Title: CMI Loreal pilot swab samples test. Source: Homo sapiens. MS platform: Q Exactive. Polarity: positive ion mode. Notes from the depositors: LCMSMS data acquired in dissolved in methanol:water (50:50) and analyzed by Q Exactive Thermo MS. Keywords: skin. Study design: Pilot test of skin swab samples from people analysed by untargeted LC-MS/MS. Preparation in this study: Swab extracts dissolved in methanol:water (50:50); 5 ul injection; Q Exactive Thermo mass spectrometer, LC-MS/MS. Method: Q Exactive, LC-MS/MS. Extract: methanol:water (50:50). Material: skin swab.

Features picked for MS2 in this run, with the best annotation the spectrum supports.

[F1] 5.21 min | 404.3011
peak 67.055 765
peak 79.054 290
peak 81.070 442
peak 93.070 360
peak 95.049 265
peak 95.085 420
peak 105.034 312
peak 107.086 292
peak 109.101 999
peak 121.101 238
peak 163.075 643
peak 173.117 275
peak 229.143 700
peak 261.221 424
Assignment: C21H42NO6+; most likely C21H38O6 as [M+NH4]+. No structure assigned.
Annotated peaks: 67.055 = C5H7+; 79.054 = C6H7+; 81.070 = C6H9+; 93.070 = C7H9+; 95.049 = C6H7O+; 95.085 = C7H11+; 105.034 = C7H5O+; 107.086 = C8H11+; 109.101 = C8H13+; 121.101 = C9H13+; 163.075 = C10H11O2+; 173.117 = C9H17O3+; 229.143 = C12H21O4+; 261.221 = C18H29O+

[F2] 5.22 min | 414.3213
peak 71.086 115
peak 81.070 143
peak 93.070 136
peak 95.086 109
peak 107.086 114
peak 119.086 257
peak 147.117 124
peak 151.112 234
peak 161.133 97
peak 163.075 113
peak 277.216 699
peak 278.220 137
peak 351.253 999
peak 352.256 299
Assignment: C23H44NO5+; most likely C23H40O5 as [M+NH4]+. No structure assigned.
Annotated peaks: 71.086 = C5H11+; 81.070 = C6H9+; 93.070 = C7H9+; 95.086 = C7H11+; 107.086 = C8H11+; 119.086 = C9H11+; 147.117 = C11H15+; 151.112 = C10H15O+; 161.133 = C12H17+; 163.075 = C10H11O2+; 351.253 = C21H35O4+ (C2H9NO lost)

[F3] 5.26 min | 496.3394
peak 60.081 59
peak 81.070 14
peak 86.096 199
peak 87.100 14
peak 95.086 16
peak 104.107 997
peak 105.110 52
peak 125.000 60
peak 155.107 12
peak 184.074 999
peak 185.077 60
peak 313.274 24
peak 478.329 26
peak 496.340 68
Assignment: LPC 16:0, C24H50NO7P, [M+H]+; lysophosphatidylcholine by its class-specific fragments.
Annotated peaks: 60.081 = C3H10N+; 86.096 = C5H12N+; 104.107 = C5H14NO+; 125.000 = C2H6O4P+; 184.074 = C5H15NO4P+; 496.340 = C24H51NO7P+ (precursor)

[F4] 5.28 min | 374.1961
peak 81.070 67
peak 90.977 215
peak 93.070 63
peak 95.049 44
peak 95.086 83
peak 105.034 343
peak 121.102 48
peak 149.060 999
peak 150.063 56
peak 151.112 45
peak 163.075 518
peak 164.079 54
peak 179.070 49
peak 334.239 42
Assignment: C21H28NO5+; most likely C21H24O5 as [M+NH4]+. No structure assigned.
Annotated peaks: 81.070 = C6H9+; 93.070 = C7H9+; 95.049 = C6H7O+; 95.086 = C7H11+; 105.034 = C7H5O+; 121.102 = C9H13+; 149.060 = C9H9O2+; 151.112 = C10H15O+; 163.075 = C10H11O2+; 179.070 = C10H11O3+

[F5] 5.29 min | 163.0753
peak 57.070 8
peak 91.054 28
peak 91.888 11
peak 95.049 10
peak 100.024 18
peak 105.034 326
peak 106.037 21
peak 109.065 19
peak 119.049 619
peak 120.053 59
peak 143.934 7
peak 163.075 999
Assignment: Ion formula C10H11O2+; adduct and structure open.
Annotated peaks: 91.054 = C7H7+ (C3H4O2 lost); 105.034 = C7H5O+ (C3H6O lost); 119.049 = C8H7O+ (C2H4O lost); 163.075 = C10H11O2+ (precursor)

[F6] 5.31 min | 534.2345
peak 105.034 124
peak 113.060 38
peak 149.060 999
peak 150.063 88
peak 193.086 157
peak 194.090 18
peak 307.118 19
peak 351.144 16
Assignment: C27H36NO10+; most likely C27H32O10 as [M+NH4]+. No structure assigned.
Annotated peaks: 105.034 = C7H5O+; 149.060 = C9H9O2+; 193.086 = C11H13O3+
Chance of each structure for C27H32O10 [M+NH4]+: 20% O=C(CCCC(=O)OCCOCCOC(=O)c1ccccc1)OCCOCCOC(=O)c1ccccc1 (in silico); 80% none of these

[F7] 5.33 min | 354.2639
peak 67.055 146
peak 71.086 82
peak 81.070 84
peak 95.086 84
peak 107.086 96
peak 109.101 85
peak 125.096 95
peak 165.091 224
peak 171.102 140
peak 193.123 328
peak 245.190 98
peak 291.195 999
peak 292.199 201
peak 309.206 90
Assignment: C20H36NO4+; most likely C20H32O4 as [M+NH4]+. No structure assigned.
Annotated peaks: 67.055 = C5H7+; 71.086 = C5H11+; 81.070 = C6H9+; 95.086 = C7H11+; 107.086 = C8H11+; 109.101 = C8H13+; 125.096 = C8H13O+; 165.091 = C10H13O2+; 171.102 = C9H15O3+; 193.123 = C12H17O2+; 245.190 = C17H25O+; 291.195 = C18H27O3+ (C2H9NO lost); 309.206 = C18H29O4+ (C2H7N lost)
Chance of each structure for C20H32O4 [M+NH4]+: 11% CCCCCc1ccc(C(=O)CCCCCCCC(=O)OCC)o1 (in silico); 89% none of these

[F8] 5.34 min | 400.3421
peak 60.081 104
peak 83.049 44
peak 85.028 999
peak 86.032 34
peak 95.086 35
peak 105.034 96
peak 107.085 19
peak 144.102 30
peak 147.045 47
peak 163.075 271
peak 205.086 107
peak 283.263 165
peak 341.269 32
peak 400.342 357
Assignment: CAR 16:0, C23H45NO4, [M+H]+; acylcarnitine by its class-specific fragments.
Annotated peaks: 60.081 = C3H10N+; 83.049 = C5H7O+; 85.028 = C4H5O2+; 105.034 = C7H5O+; 163.075 = C10H11O2+; 283.263 = C18H35O2+; 400.342 = C23H46NO4+ (precursor)

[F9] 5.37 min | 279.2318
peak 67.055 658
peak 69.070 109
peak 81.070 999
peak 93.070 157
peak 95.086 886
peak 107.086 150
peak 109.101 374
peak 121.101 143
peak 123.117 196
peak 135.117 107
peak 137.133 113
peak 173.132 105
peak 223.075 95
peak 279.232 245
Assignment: Ion formula C18H31O2+; adduct and structure open.
Annotated peaks: 67.055 = C5H7+; 69.070 = C5H9+; 81.070 = C6H9+; 93.070 = C7H9+; 95.086 = C7H11+; 107.086 = C8H11+; 109.101 = C8H13+; 121.101 = C9H13+; 123.117 = C9H15+; 135.117 = C10H15+; 137.133 = C10H17+; 279.232 = C18H31O2+ (precursor)

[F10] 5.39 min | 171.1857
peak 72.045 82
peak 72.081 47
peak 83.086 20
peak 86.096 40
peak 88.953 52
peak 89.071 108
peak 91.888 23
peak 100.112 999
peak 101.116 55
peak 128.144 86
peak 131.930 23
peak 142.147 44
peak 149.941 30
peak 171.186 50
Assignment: C10H23N2+; most likely C10H22N2 as [M+H]+. No structure assigned.
Annotated peaks: 72.081 = C4H10N+ (C6H13N lost); 100.112 = C6H14N+ (C4H9N lost); 128.144 = C8H18N+ (C2H5N lost); 171.186 = C10H23N2+ (precursor)

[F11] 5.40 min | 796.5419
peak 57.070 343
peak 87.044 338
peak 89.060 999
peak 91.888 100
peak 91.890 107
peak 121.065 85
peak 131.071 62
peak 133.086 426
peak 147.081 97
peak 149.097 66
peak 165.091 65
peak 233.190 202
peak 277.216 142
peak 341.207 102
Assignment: C40H78NO14+; most likely C40H74O14 as [M+NH4]+. No structure assigned.
Annotated peaks: 57.070 = C4H9+; 87.044 = C4H7O2+; 89.060 = C4H9O2+; 121.065 = C8H9O+; 131.071 = C6H11O3+; 133.086 = C6H13O3+; 147.081 = C10H11O+; 149.097 = C10H13O+; 165.091 = C10H13O2+; 233.190 = C16H25O+; 277.216 = C18H29O2+
Chance of each structure for C40H74O14 [M+NH4]+: 48% Triton X-100.13, CC(C)(C)CC(C)(C)c1ccc(OCCOCCOCCOCCOCCOCCOCCOCCOCCOCCOCCOCCOCCO)cc1; 15% CCCCCCCCc1ccc(OCCOCCOCCOCCOCCOCCOCCOCCOCCOCCOCCOCCOCCO)cc1; 37% none of these

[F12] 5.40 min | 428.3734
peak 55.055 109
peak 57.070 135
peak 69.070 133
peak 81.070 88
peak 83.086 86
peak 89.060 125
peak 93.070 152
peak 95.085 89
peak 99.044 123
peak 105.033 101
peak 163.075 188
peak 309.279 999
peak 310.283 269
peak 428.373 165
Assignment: Ion formula C25H50NO4+; adduct and structure open.
Annotated peaks: 55.055 = C4H7+; 57.070 = C4H9+; 69.070 = C5H9+; 81.070 = C6H9+; 83.086 = C6H11+; 93.070 = C7H9+; 95.085 = C7H11+; 99.044 = C5H7O2+; 105.033 = C7H5O+; 163.075 = C10H11O2+; 309.279 = C20H37O2+; 428.373 = C25H50NO4+ (precursor)

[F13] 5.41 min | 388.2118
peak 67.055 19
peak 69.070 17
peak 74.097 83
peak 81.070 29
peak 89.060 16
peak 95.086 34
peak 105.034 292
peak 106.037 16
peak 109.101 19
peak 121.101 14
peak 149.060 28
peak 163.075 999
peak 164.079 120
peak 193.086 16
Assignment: Ion formula C22H30NO5+; adduct and structure open.
Annotated peaks: 105.034 = C7H5O+; 163.075 = C10H11O2+

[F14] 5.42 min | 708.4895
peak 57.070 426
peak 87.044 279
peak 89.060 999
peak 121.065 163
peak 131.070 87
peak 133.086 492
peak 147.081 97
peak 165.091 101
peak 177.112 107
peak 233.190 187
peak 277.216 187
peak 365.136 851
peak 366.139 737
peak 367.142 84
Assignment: Ion formula C36H70NO12+; adduct and structure open. Likely class: Benzene and substituted derivatives.
Annotated peaks: 57.070 = C4H9+; 87.044 = C4H7O2+; 89.060 = C4H9O2+; 121.065 = C8H9O+; 131.070 = C6H11O3+; 133.086 = C6H13O3+; 147.081 = C10H11O+; 165.091 = C10H13O2+; 177.112 = C8H17O4+; 233.190 = C16H25O+; 277.216 = C18H29O2+; 366.139 = C14H24NO10+

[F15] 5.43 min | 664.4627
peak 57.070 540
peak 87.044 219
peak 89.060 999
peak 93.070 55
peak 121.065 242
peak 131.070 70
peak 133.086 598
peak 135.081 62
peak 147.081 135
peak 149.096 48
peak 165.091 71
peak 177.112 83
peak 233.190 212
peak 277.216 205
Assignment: C34H66NO11+; most likely C34H62O11 as [M+NH4]+. No structure assigned.
Annotated peaks: 57.070 = C4H9+; 87.044 = C4H7O2+; 89.060 = C4H9O2+; 93.070 = C7H9+; 121.065 = C8H9O+; 131.070 = C6H11O3+; 133.086 = C6H13O3+; 135.081 = C9H11O+; 147.081 = C10H11O+; 149.096 = C10H13O+; 165.091 = C10H13O2+; 177.112 = C8H17O4+; 233.190 = C16H25O+; 277.216 = C18H29O2+
Chance of each structure for C34H62O11 [M+NH4]+: 48% Oxtoxynol-10, CC(C)(C)CC(C)(C)c1ccc(OCCOCCOCCOCCOCCOCCOCCOCCOCCOCCO)cc1; 10% CCCCCCCCc1ccc(OCCOCCOCCOCCOCCOCCOCCOCCOCCOCCO)cc1; 42% none of these

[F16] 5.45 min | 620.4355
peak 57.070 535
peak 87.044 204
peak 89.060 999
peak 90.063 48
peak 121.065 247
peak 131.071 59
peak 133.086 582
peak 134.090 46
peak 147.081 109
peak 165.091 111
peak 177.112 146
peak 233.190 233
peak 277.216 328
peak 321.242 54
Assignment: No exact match. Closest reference: Nonoxynol-9, CCCCCCCCCc1ccc(OCCOCCOCCOCCOCCOCCOCCOCCOCCO)cc1 ([M+NH4]+ 634.4525), shifted by -14.0157 (-CH2). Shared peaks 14, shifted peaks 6. Ion C32H62NO10+, neutral C32H58O10. Probably one CH2 fewer (demethylated form or lower homolog); the site is not known. The scaffold is a hypothesis.
Annotated peaks: 57.070 = C4H9+; 87.044 = C4H7O2+; 89.060 = C4H9O2+; 121.065 = C8H9O+; 131.071 = C6H11O3+; 133.086 = C6H13O3+; 147.081 = C10H11O+; 165.091 = C10H13O2+; 177.112 = C8H17O4+; 233.190 = C16H25O+; 277.216 = C18H29O2+; 321.242 = C20H33O3+

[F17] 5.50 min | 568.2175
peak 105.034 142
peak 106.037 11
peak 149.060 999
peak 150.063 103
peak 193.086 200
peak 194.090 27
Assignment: C30H34NO10+; most likely C30H30O10 as [M+NH4]+. No structure assigned.
Annotated peaks: 105.034 = C7H5O+; 149.060 = C9H9O2+; 193.086 = C11H13O3+
Chance of each structure for C30H30O10 [M+NH4]+: 19% O=C(OCCOCCOC(=O)c1ccccc1C(=O)OCCOCCOC(=O)c1ccccc1)c1ccccc1 (in silico); 81% none of these

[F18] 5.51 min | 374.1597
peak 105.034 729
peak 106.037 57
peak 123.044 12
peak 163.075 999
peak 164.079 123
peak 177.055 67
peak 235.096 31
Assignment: C20H24NO6+; most likely C20H20O6 as [M+NH4]+. No structure assigned.
Annotated peaks: 105.034 = C7H5O+; 163.075 = C10H11O2+; 177.055 = C10H9O3+

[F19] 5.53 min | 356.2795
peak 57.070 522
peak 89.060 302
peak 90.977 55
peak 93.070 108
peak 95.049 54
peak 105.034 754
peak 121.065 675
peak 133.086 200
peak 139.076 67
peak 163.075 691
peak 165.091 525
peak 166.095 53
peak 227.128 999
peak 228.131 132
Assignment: Ion formula C20H38NO4+; adduct and structure open.
Annotated peaks: 57.070 = C4H9+; 93.070 = C7H9+; 95.049 = C6H7O+; 105.034 = C7H5O+; 121.065 = C8H9O+; 139.076 = C8H11O2+; 163.075 = C10H11O2+; 165.091 = C10H13O2+; 227.128 = C12H19O4+

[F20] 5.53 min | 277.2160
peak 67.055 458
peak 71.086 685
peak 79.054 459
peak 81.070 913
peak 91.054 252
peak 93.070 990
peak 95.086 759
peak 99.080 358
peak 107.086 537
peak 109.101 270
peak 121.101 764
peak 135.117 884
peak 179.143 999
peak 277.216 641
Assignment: Ion formula C18H29O2+; adduct and structure open. May be an in-source fragment.
Annotated peaks: 67.055 = C5H7+; 71.086 = C5H11+; 79.054 = C6H7+; 81.070 = C6H9+; 91.054 = C7H7+; 93.070 = C7H9+; 95.086 = C7H11+; 99.080 = C6H11O+; 107.086 = C8H11+; 109.101 = C8H13+; 121.101 = C9H13+; 135.117 = C10H15+; 179.143 = C12H19O+ (C6H10O lost); 277.216 = C18H29O2+ (precursor)

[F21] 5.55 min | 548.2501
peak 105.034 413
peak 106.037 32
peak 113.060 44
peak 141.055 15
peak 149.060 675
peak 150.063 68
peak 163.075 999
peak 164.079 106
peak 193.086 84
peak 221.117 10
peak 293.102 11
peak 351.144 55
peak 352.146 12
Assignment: C28H38NO10+; most likely C28H34O10 as [M+NH4]+. No structure assigned.
Annotated peaks: 105.034 = C7H5O+; 113.060 = C6H9O2+; 149.060 = C9H9O2+; 163.075 = C10H11O2+; 193.086 = C11H13O3+; 351.144 = C18H23O7+

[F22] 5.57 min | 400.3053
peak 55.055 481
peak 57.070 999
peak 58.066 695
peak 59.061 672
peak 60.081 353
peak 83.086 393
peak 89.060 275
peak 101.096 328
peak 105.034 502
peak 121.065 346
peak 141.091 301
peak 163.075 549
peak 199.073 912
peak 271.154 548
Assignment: Ion formula C22H42NO5+; adduct and structure open.
Annotated peaks: 55.055 = C4H7+; 57.070 = C4H9+; 83.086 = C6H11+; 101.096 = C6H13O+; 105.034 = C7H5O+; 121.065 = C8H9O+; 141.091 = C8H13O2+; 163.075 = C10H11O2+; 271.154 = C14H23O5+

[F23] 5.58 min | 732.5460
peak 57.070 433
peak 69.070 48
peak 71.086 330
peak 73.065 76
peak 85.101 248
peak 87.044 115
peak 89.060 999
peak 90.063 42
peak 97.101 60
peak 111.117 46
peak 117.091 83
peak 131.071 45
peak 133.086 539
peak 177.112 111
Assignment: C36H78NO13+; most likely C36H74O13 as [M+NH4]+. No structure assigned.
Annotated peaks: 57.070 = C4H9+; 69.070 = C5H9+; 71.086 = C5H11+; 73.065 = C4H9O+; 85.101 = C6H13+; 87.044 = C4H7O2+; 89.060 = C4H9O2+; 97.101 = C7H13+; 111.117 = C8H15+; 117.091 = C6H13O2+; 131.071 = C6H11O3+; 133.086 = C6H13O3+; 177.112 = C8H17O4+
Chance of each structure for C36H74O13 [M+NH4]+: 46% CCCCCCCCCCCCOCCOCCOCCOCCOCCOCCOCCOCCOCCOCCOCCOCCO; 54% none of these

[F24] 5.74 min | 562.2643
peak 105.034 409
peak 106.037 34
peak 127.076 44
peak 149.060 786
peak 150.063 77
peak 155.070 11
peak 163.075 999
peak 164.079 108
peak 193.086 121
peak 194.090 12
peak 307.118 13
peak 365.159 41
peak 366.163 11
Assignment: C29H40NO10+; most likely C29H36O10 as [M+NH4]+. No structure assigned. Likely class: Benzene and substituted derivatives.
Annotated peaks: 105.034 = C7H5O+; 127.076 = C7H11O2+; 149.060 = C9H9O2+; 163.075 = C10H11O2+; 193.086 = C11H13O3+; 365.159 = C19H25O7+

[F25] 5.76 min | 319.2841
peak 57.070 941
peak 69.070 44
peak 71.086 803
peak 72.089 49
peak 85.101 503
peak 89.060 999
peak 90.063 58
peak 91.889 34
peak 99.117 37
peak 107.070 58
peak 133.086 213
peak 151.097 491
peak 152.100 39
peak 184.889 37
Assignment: Level 2: Triethylene Glycol Monododecyl Ether | C18H38O4 | [M+H]+ | CCCCCCCCCCCCOCCOCCOCCO Chain isomers are possible.
Annotated peaks: 57.070 = C4H9+; 71.086 = C5H11+; 85.101 = C6H13+; 99.117 = C7H15+; 107.070 = C4H11O3+; 151.097 = C6H15O4+

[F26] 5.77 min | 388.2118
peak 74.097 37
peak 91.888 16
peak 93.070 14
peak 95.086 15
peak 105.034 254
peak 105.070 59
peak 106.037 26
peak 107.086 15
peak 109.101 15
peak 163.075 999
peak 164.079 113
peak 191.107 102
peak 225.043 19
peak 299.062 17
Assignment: Ion formula C22H30NO5+; adduct and structure open.
Annotated peaks: 105.034 = C7H5O+; 105.070 = C8H9+; 163.075 = C10H11O2+; 191.107 = C12H15O2+

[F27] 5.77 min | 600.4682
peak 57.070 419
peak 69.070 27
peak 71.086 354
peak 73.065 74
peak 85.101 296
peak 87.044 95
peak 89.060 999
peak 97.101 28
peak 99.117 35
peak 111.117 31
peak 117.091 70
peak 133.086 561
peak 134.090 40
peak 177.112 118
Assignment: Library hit: Polidocanol; C30H62O10; [M+NH4]+; CCCCCCCCCCCCOCCOCCOCCOCCOCCOCCOCCOCCOCCO. Branching and double-bond position are not determined by this spectrum.
Annotated peaks: 57.070 = C4H9+; 69.070 = C5H9+; 71.086 = C5H11+; 73.065 = C4H9O+; 85.101 = C6H13+; 87.044 = C4H7O2+; 89.060 = C4H9O2+; 97.101 = C7H13+; 99.117 = C7H15+; 111.117 = C8H15+; 117.091 = C6H13O2+; 133.086 = C6H13O3+; 177.112 = C8H17O4+

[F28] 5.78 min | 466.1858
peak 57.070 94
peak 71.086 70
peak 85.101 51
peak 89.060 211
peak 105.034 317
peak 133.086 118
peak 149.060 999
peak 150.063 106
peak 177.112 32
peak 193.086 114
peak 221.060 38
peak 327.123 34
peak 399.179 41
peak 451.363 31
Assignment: C26H28NO7+; most likely C26H24O7 as [M+NH4]+. No structure assigned.
Annotated peaks: 57.070 = C4H9+; 71.086 = C5H11+; 85.101 = C6H13+; 105.034 = C7H5O+; 149.060 = C9H9O2+; 193.086 = C11H13O3+

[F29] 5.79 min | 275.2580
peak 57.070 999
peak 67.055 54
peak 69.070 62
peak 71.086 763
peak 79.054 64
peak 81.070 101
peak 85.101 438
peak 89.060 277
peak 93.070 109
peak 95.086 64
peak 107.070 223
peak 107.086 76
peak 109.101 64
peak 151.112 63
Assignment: C16H35O3+; most likely C16H34O3 as [M+H]+. No structure assigned.
Annotated peaks: 57.070 = C4H9+; 67.055 = C5H7+; 69.070 = C5H9+; 71.086 = C5H11+; 79.054 = C6H7+; 81.070 = C6H9+; 85.101 = C6H13+; 93.070 = C7H9+; 95.086 = C7H11+; 107.070 = C4H11O3+; 107.086 = C8H11+; 109.101 = C8H13+
Chance of each structure for C16H34O3 [M+H]+: 30% 2-(2-dodecoxyethoxy)ethanol, CCCCCCCCCCCCOCCOCCO; 4% 2-[2-(10-methylundecoxy)ethoxy]ethanol, CC(C)CCCCCCCCCOCCOCCO; 3% 3-dodecoxy-2-methoxypropan-1-ol, CCCCCCCCCCCCOCC(CO)OC; 63% none of these

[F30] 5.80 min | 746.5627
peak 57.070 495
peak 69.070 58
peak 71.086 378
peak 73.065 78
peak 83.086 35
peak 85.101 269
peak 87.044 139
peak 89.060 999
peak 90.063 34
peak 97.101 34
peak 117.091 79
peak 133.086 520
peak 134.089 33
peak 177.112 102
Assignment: C37H80NO13+; most likely C37H76O13 as [M+NH4]+. No structure assigned.
Annotated peaks: 57.070 = C4H9+; 69.070 = C5H9+; 71.086 = C5H11+; 73.065 = C4H9O+; 85.101 = C6H13+; 87.044 = C4H7O2+; 89.060 = C4H9O2+; 117.091 = C6H13O2+; 133.086 = C6H13O3+; 177.112 = C8H17O4+
Chance of each structure for C37H76O13 [M+NH4]+: 30% CCCCCCCCCCCCCOCCOCCOCCOCCOCCOCCOCCOCCOCCOCCOCCOCCO; 6% CC(C)CCCCCCCCCCOCCOCCOCCOCCOCCOCCOCCOCCOCCOCCOCCOCCO; 64% none of these

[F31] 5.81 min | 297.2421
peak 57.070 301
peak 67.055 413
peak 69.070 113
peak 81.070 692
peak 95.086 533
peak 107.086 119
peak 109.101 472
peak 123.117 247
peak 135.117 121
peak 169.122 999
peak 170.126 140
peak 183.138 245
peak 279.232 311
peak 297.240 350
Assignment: Ion formula C18H33O3+; adduct and structure open.
Annotated peaks: 57.070 = C4H9+; 67.055 = C5H7+; 69.070 = C5H9+; 81.070 = C6H9+; 95.086 = C7H11+; 107.086 = C8H11+; 109.101 = C8H13+; 123.117 = C9H15+; 135.117 = C10H15+; 169.122 = C10H17O2+; 183.138 = C11H19O2+; 279.232 = C18H31O2+ (H2O lost); 297.240 = C18H33O3+ (precursor)

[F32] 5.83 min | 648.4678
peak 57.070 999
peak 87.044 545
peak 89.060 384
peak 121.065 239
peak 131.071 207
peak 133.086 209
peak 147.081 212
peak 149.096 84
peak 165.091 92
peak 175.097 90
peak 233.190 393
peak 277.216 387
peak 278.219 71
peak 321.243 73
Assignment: C34H66NO10+; most likely C34H62O10 as [M+NH4]+. No structure assigned. Likely class: Benzene and substituted derivatives.
Annotated peaks: 57.070 = C4H9+; 87.044 = C4H7O2+; 121.065 = C8H9O+; 131.071 = C6H11O3+; 147.081 = C10H11O+; 149.096 = C10H13O+; 165.091 = C10H13O2+; 175.097 = C8H15O4+; 233.190 = C16H25O+; 277.216 = C18H29O2+; 321.243 = C20H33O3+
Chance of each structure for C34H62O10 [M+NH4]+: 19% CCOCCOCCOCCOCCOCCOCCOCCOCCOCCOc1ccc(C(C)(C)CC(C)(C)C)cc1 (in silico); 81% none of these

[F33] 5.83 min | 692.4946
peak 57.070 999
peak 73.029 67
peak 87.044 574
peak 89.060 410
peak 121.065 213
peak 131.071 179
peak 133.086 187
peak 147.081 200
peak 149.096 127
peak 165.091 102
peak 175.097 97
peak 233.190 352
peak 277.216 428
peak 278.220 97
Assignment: C36H70NO11+; most likely C36H66O11 as [M+NH4]+. No structure assigned.
Annotated peaks: 57.070 = C4H9+; 73.029 = C3H5O2+; 87.044 = C4H7O2+; 89.060 = C4H9O2+; 121.065 = C8H9O+; 131.071 = C6H11O3+; 133.086 = C6H13O3+; 147.081 = C10H11O+; 149.096 = C10H13O+; 165.091 = C10H13O2+; 175.097 = C8H15O4+; 233.190 = C16H25O+; 277.216 = C18H29O2+
Chance of each structure for C36H66O11 [M+NH4]+: 14% CCOCCOCCOCCOCCOCCOCCOCCOCCOCCOCCOc1ccc(C(C)(C)CC(C)(C)C)cc1 (in silico); 86% none of these
